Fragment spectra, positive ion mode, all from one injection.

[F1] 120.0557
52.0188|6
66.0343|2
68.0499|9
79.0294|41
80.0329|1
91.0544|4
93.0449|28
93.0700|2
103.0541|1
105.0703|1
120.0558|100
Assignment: Ion formula C6H6N3+; adduct and structure open. Estimated probability 1.00. RT 0.1 min.
Peak formulas, by exact mass: 120.0558: C6H6N3+ precursor; 93.0449: C5H5N2+; 79.0294: C4H3N2+; 66.0343: C4H4N+; 52.0188: C3H2N+

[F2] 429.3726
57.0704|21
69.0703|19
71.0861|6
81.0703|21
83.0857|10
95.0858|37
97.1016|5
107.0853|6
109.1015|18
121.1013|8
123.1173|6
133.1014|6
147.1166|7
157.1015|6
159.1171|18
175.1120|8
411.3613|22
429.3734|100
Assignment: Ion formula C29H49O2+; adduct and structure open. Likely class: Steroids and steroid derivatives. Estimated probability 1.00. RT 0.1 min.
Peak formulas, by exact mass: 429.3734: C29H49O2+ precursor; 411.3613: C29H47O+; 175.1120: C12H15O+; 159.1171: C12H15+; 157.1015: C12H13+; 147.1166: C11H15+; 123.1173: C9H15+; 109.1015: C8H13+; 107.0853: C8H11+; 97.1016: C7H13+; 95.0858: C7H11+; 83.0857: C6H11+; 81.0703: C6H9+; 71.0861: C5H11+; 69.0703: C5H9+; 57.0704: C4H9+

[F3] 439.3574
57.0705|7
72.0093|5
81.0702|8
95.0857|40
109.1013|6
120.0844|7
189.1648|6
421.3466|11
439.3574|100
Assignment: Ion formula C30H47O2+; adduct and structure open. Estimated probability 1.00. RT 0.1 min.
Peak formulas, by exact mass: 439.3574: C30H47O2+ precursor; 421.3466: C30H45O+; 189.1648: C14H21+; 109.1013: C8H13+; 95.0857: C7H11+; 81.0702: C6H9+; 57.0705: C4H9+

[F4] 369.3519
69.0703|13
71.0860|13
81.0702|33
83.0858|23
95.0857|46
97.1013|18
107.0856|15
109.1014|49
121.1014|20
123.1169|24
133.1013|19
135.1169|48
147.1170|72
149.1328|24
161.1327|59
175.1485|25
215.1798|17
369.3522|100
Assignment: Ion formula C27H45+; adduct and structure open. Likely class: Steroids and steroid derivatives. Estimated probability 1.00. RT 0.0 min.
Peak formulas, by exact mass: 369.3522: C27H45+ precursor; 215.1798: C16H23+; 175.1485: C13H19+; 161.1327: C12H17+; 149.1328: C11H17+; 147.1170: C11H15+; 135.1169: C10H15+; 123.1169: C9H15+; 109.1014: C8H13+; 107.0856: C8H11+; 97.1013: C7H13+; 95.0857: C7H11+; 83.0858: C6H11+; 81.0702: C6H9+; 71.0860: C5H11+; 69.0703: C5H9+

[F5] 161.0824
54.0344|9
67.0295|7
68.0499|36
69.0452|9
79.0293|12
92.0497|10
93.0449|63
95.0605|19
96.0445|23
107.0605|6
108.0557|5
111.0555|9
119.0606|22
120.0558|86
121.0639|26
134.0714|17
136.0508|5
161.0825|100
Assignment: Ion formula C8H9N4+; adduct and structure open. Estimated probability 1.00. RT 0.0 min.
Peak formulas, by exact mass: 161.0825: C8H9N4+ precursor; 134.0714: C7H8N3+; 121.0639: C6H7N3+•; 120.0558: C6H6N3+; 119.0606: C7H7N2+; 108.0557: C5H6N3+; 107.0605: C6H7N2+; 95.0605: C5H7N2+; 93.0449: C5H5N2+; 92.0497: C6H6N+; 79.0293: C4H3N2+; 69.0452: C3H5N2+; 68.0499: C4H6N+; 67.0295: C3H3N2+; 54.0344: C3H4N+

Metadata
Organism or sample type: Homo sapiens
MS platform: Q Exactive
Sample metadata: method: C18 positive ESI, Q Exactive; extract: ethanol-water (9:1); clinical group: healthy; material: arm skin
Data set: Amerindians UrbanizationGradient
Keywords: feces, urine, skin, urban
Repository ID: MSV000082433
